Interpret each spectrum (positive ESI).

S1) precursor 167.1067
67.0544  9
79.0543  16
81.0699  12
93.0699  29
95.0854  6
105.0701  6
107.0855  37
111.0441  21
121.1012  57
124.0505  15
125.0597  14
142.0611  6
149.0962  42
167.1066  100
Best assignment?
The ion is C10H15O2+. Eluted at 550 s.
Peak formulas, by exact mass: 167.1066 C10H15O2+ precursor; 149.0962 C10H13O+ loss of H2O; 125.0597 C7H9O2+ loss of C3H6; 121.1012 C9H13+ loss of CH2O2; 111.0441 C6H7O2+ loss of C4H8; 107.0855 C8H11+ loss of C2H4O2; 105.0701 C8H9+ loss of C2H6O2; 95.0854 C7H11+ loss of C3H4O2; 93.0699 C7H9+ loss of C3H6O2; 81.0699 C6H9+ loss of C4H6O2; 79.0543 C6H7+ loss of C4H8O2; 67.0544 C5H7+

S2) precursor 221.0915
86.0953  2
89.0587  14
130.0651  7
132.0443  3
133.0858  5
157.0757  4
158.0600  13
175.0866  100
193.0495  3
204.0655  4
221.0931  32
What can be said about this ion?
The ion is C11H13N2O3+. Eluted at 550 s.
Peak formulas, by exact mass: 221.0931 C11H13N2O3+ precursor; 204.0655 C11H10NO3+ loss of NH3; 175.0866 C10H11N2O+ loss of CH2O2; 158.0600 C10H8NO+ loss of CH5NO2; 130.0651 C9H8N+ loss of C2H5NO3

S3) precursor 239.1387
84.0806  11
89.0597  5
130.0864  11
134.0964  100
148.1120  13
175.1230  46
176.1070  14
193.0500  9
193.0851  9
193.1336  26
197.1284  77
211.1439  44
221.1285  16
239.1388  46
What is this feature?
Likely formula C12H18N2O3 ([M+H]+, ion C12H19N2O3+). Likely class: Carboxylic acids and derivatives. Eluted at 552 s.
Peak formulas, by exact mass: 239.1388 C12H19N2O3+ precursor; 221.1285 C12H17N2O2+ loss of H2O; 211.1439 C11H19N2O2+ loss of CO; 197.1284 C10H17N2O2+ loss of C2H2O; 193.1336 C11H17N2O+ loss of CH2O2; 193.0851 C11H13O3+ loss of CH6N2; 176.1070 C11H14NO+ loss of CH5NO2; 175.1230 C11H15N2+ loss of CH2O2 + H2O; 148.1120 C10H14N+ loss of C2H5NO3; 134.0964 C9H12N+; 130.0864 C6H12NO2+; 84.0806 C5H10N+
Ranked candidates for C12H18N2O3 [M+H]+: 13% CC(=O)NC(CCCCn1cccc1)C(=O)O (in silico); 6% CC(=O)c1cccn1CCCCC(N)C(=O)O (in silico); 81% something else

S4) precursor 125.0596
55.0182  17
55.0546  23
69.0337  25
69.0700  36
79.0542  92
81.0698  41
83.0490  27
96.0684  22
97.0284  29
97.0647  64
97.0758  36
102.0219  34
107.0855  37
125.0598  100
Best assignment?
The ion is C7H9O2+. Eluted at 553 s.
Peak formulas, by exact mass: 125.0598 C7H9O2+ precursor; 97.0647 C6H9O+ loss of CO; 97.0284 C5H5O2+ loss of C2H4; 83.0490 C5H7O+ loss of C2H2O; 81.0698 C6H9+ loss of CO2; 79.0542 C6H7+ loss of CH2O2; 69.0700 C5H9+ loss of C2O2; 69.0337 C4H5O+ loss of C3H4O; 55.0546 C4H7+ loss of C3H2O2; 55.0182 C3H3O+ loss of C4H6O

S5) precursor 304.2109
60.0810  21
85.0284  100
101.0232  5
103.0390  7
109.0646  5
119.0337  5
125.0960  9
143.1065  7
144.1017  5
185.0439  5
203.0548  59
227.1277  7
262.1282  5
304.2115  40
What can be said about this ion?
Lipid: CAR 8:0;O (C15H29NO5, [M+H]+). Eluted at 557 s.
Peak formulas, by exact mass: 304.2115 C15H30NO5+ precursor; 227.1277 C12H19O4+ loss of C3H11NO; 144.1017 C7H14NO2+; 143.1065 C8H15O2+; 125.0960 C8H13O+; 119.0337 C4H7O4+; 109.0646 C7H9O+; 103.0390 C4H7O3+; 101.0232 C4H5O3+; 85.0284 C4H5O2+; 60.0810 C3H10N+

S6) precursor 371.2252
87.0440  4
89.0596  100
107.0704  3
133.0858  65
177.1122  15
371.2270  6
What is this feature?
Octaethylene glycol, OCCOCCOCCOCCOCCOCCOCCOCCO; C16H34O9, [M+H]+. No standard was run. Likely class: Organooxygen compounds. Eluted at 559 s.
Peak formulas, by exact mass: 371.2270 C16H35O9+ precursor; 177.1122 C8H17O4+; 133.0858 C6H13O3+; 89.0596 C4H9O2+
Ranked candidates for C16H34O9 [M+H]+: 92% Octaethylene glycol, OCCOCCOCCOCCOCCOCCOCCOCCO; 8% something else

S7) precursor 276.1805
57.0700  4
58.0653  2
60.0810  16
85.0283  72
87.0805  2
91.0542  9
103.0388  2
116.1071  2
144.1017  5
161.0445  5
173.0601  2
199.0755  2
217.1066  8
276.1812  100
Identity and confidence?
Level 3: CAR 6:0;O | C13H25NO5 | [M+H]+. Eluted at 560 s.
Peak formulas, by exact mass: 276.1812 C13H26NO5+ precursor; 217.1066 C10H17O5+ loss of C3H9N; 161.0445 C6H9O5+; 144.1017 C7H14NO2+; 91.0542 C7H7+; 85.0283 C4H5O2+; 60.0810 C3H10N+; 57.0700 C4H9+

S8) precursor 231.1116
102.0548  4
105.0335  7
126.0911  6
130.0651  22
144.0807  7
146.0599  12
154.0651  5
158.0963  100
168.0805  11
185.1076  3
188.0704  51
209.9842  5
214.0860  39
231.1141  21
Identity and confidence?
C13H14N2O2, seen as [M+H]+. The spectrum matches Tetrahydroharman-3-carboxylic acid, CC1NC(C(=O)O)Cc2c1[nH]c1ccccc21 (MSI level 2). Eluted at 560 s.
Peak formulas, by exact mass: 231.1141 C13H15N2O2+ precursor; 214.0860 C13H12NO2+ loss of NH3; 188.0704 C11H10NO2+ loss of C2H5N; 185.1076 C12H13N2+ loss of CH2O2; 168.0805 C12H10N+ loss of CH5NO2; 158.0963 C11H12N+ loss of C2H3NO2; 154.0651 C11H8N+ loss of C2H7NO2; 146.0599 C9H8NO+ loss of C4H7NO; 144.0807 C10H10N+ loss of C3H5NO2; 130.0651 C9H8N+ indolylmethyl (quinolinium); 102.0548 C4H8NO2+

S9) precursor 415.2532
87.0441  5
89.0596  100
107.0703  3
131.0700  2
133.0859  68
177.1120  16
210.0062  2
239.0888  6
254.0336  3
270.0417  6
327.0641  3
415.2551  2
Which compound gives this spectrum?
Tentative: Nonaethylene glycol (C18H38O10, [M+H]+), OCCOCCOCCOCCOCCOCCOCCOCCOCCO, or a close isomer. Compound class: Organic oxygen compounds > Organooxygen compounds. Eluted at 564 s.
Peak formulas, by exact mass: 415.2551 C18H39O10+ precursor; 177.1120 C8H17O4+; 133.0859 C6H13O3+; 131.0700 C6H11O3+; 107.0703 C4H11O3+; 89.0596 C4H9O2+; 87.0441 C4H7O2+

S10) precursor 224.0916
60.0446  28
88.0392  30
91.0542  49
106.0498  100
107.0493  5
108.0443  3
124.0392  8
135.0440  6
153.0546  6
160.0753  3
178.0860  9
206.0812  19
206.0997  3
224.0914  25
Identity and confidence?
Likely formula C11H13NO4 ([M+H]+, ion C11H14NO4+). Likely class: Carboxylic acids and derivatives. Eluted at 565 s.
Peak formulas, by exact mass: 224.0914 C11H14NO4+ precursor; 206.0812 C11H12NO3+ loss of H2O; 178.0860 C10H12NO2+ loss of CH2O2; 153.0546 C8H9O3+ loss of C3H5NO; 135.0440 C8H7O2+ loss of C3H7NO2; 124.0392 C6H6NO2+; 107.0493 C7H7O+; 106.0498 C3H8NO3+; 91.0542 C7H7+; 88.0392 C3H6NO2+; 60.0446 C2H6NO+
Ranked candidates for C11H13NO4 [M+H]+: 22% phenylacetylserine, O=C(Cc1ccccc1)NC(CO)C(=O)O; 78% something else

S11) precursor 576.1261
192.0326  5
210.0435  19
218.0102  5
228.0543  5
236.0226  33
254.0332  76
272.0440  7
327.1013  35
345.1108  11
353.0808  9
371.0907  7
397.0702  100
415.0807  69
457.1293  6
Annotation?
Unassigned. Eluted at 566 s.

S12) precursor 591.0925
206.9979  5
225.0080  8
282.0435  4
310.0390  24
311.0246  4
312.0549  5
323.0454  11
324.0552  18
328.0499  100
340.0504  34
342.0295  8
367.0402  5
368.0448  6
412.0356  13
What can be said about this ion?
No confident match or formula. Eluted at 568 s.

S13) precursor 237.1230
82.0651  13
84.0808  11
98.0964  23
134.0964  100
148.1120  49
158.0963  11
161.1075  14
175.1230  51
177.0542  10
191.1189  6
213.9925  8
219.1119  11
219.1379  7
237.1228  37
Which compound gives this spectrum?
The ion is C12H17N2O3+. Eluted at 568 s.
Peak formulas, by exact mass: 237.1228 C12H17N2O3+ precursor; 219.1119 C12H15N2O2+ loss of H2O; 177.0542 C10H9O3+ loss of C2H8N2; 175.1230 C11H15N2+ loss of CH2O3; 161.1075 C10H13N2+ loss of C2H4O3; 158.0963 C11H12N+ loss of CH5NO3; 148.1120 C10H14N+ loss of C2H3NO3; 134.0964 C9H12N+; 98.0964 C6H12N+; 84.0808 C5H10N+; 82.0651 C5H8N+

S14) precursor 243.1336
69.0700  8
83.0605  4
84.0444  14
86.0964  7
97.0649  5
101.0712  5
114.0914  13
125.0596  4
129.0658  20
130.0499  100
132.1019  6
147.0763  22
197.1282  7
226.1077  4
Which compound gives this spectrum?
Likely formula C11H18N2O4 ([M+H]+, ion C11H19N2O4+). Likely class: Carboxylic acids and derivatives. Eluted at 570 s.
Peak formulas, by exact mass: 197.1282 C10H17N2O2+ loss of CH2O2; 147.0763 C5H11N2O3+ loss of C6H8O; 132.1019 C6H14NO2+; 130.0499 C5H8NO3+; 129.0658 C5H9N2O2+; 114.0914 C6H12NO+; 101.0712 C4H9N2O+; 97.0649 C6H9O+; 86.0964 C5H12N+; 84.0444 C4H6NO+; 69.0700 C5H9+

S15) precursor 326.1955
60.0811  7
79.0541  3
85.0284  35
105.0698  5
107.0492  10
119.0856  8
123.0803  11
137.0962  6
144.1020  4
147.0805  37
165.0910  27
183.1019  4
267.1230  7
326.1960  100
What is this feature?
Fragments are those of a acylcarnitine. Mass fits CAR 10:3;O, C17H27NO5, as [M+H]+. Eluted at 570 s.
Peak formulas, by exact mass: 326.1960 C17H28NO5+ precursor; 267.1230 C14H19O5+ loss of C3H9N; 183.1019 C10H15O3+; 165.0910 C10H13O2+; 147.0805 C10H11O+; 144.1020 C7H14NO2+; 137.0962 C9H13O+; 123.0803 C8H11O+; 119.0856 C9H11+; 107.0492 C7H7O+; 105.0698 C8H9+; 85.0284 C4H5O2+; 79.0541 C6H7+; 60.0811 C3H10N+

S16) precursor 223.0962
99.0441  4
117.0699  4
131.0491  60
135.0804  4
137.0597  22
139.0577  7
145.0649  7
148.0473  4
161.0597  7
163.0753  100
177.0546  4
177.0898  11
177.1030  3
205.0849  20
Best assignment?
Likely formula C12H14O4 ([M+H]+, ion C12H15O4+). Eluted at 574 s.
Peak formulas, by exact mass: 205.0849 C12H13O3+ loss of H2O; 163.0753 C10H11O2+ loss of C2H4O2; 161.0597 C10H9O2+ loss of C2H6O2; 145.0649 C10H9O+ loss of C2H6O3; 137.0597 C8H9O2+ loss of C4H6O2; 131.0491 C9H7O+ loss of C3H8O3; 117.0699 C9H9+
Ranked candidates for C12H14O4 [M+H]+: 18% coniferyl acetate, COc1cc(C=CCOC(C)=O)ccc1O; 82% something else

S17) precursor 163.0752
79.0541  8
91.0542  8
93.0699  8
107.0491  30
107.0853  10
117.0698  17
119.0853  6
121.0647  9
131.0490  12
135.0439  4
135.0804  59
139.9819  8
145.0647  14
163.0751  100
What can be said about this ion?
The ion is C10H11O2+. May be an in-source fragment. Co-elutes with S16, which gives this ion as a fragment: possibly formed in the source. Eluted at 576 s.
Peak formulas, by exact mass: 163.0751 C10H11O2+ precursor; 145.0647 C10H9O+ loss of H2O; 135.0804 C9H11O+ loss of CO; 135.0439 C8H7O2+ loss of C2H4; 131.0490 C9H7O+ loss of CH4O; 121.0647 C8H9O+ loss of C2H2O; 119.0853 C9H11+ loss of CO2; 117.0698 C9H9+ loss of CH2O2; 107.0853 C8H11+ loss of C2O2; 107.0491 C7H7O+ loss of C3H4O; 93.0699 C7H9+ loss of C3H2O2; 91.0542 C7H7+ loss of C3H4O2; 79.0541 C6H7+ loss of C4H4O2

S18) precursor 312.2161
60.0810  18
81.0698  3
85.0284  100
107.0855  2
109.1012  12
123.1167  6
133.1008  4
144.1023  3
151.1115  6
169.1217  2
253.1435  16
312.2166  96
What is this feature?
Lipid: CAR 10:2 (C17H29NO4, [M+H]+). The chain is known only by its carbons and double bonds. Eluted at 577 s.
Peak formulas, by exact mass: 312.2166 C17H30NO4+ precursor; 253.1435 C14H21O4+ loss of C3H9N; 151.1115 C10H15O+; 133.1008 C10H13+; 123.1167 C9H15+; 109.1012 C8H13+; 85.0284 C4H5O2+; 60.0810 C3H10N+

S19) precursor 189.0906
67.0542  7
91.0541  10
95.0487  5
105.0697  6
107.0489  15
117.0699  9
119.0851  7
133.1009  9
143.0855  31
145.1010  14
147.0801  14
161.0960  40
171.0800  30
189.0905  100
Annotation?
The ion is C12H13O2+. Eluted at 579 s.
Peak formulas, by exact mass: 189.0905 C12H13O2+ precursor; 171.0800 C12H11O+ loss of H2O; 161.0960 C11H13O+ loss of CO; 147.0801 C10H11O+ loss of C2H2O; 145.1010 C11H13+ loss of CO2; 143.0855 C11H11+ loss of CH2O2; 133.1009 C10H13+ loss of C2O2; 119.0851 C9H11+ loss of C3H2O2; 117.0699 C9H9+ loss of C3H4O2; 107.0489 C7H7O+ loss of C5H6O; 105.0697 C8H9+ loss of C4H4O2; 95.0487 C6H7O+ loss of C6H6O; 91.0541 C7H7+ loss of C5H6O2; 67.0542 C5H7+

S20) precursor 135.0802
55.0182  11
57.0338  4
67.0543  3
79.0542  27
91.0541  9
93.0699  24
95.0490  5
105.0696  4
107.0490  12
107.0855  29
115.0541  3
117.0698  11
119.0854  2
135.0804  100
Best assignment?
The ion is C9H11O+. Possibly an in-source product of S17. Eluted at 579 s.
Peak formulas, by exact mass: 135.0804 C9H11O+ precursor; 117.0698 C9H9+ loss of H2O; 107.0855 C8H11+ loss of CO; 107.0490 C7H7O+ loss of C2H4; 105.0696 C8H9+ loss of CH2O; 95.0490 C6H7O+ loss of C3H4; 93.0699 C7H9+ loss of C2H2O; 91.0541 C7H7+ loss of C2H4O; 79.0542 C6H7+ loss of C3H4O; 67.0543 C5H7+ loss of C4H4O; 57.0338 C3H5O+ loss of C6H6; 55.0182 C3H3O+ loss of C6H8

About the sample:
Species: Homo sapiens
Run details: treatment: nonsmokers; material: urine; method: LC-MS/MS positive, data-dependent MS2 setting IE1
Project: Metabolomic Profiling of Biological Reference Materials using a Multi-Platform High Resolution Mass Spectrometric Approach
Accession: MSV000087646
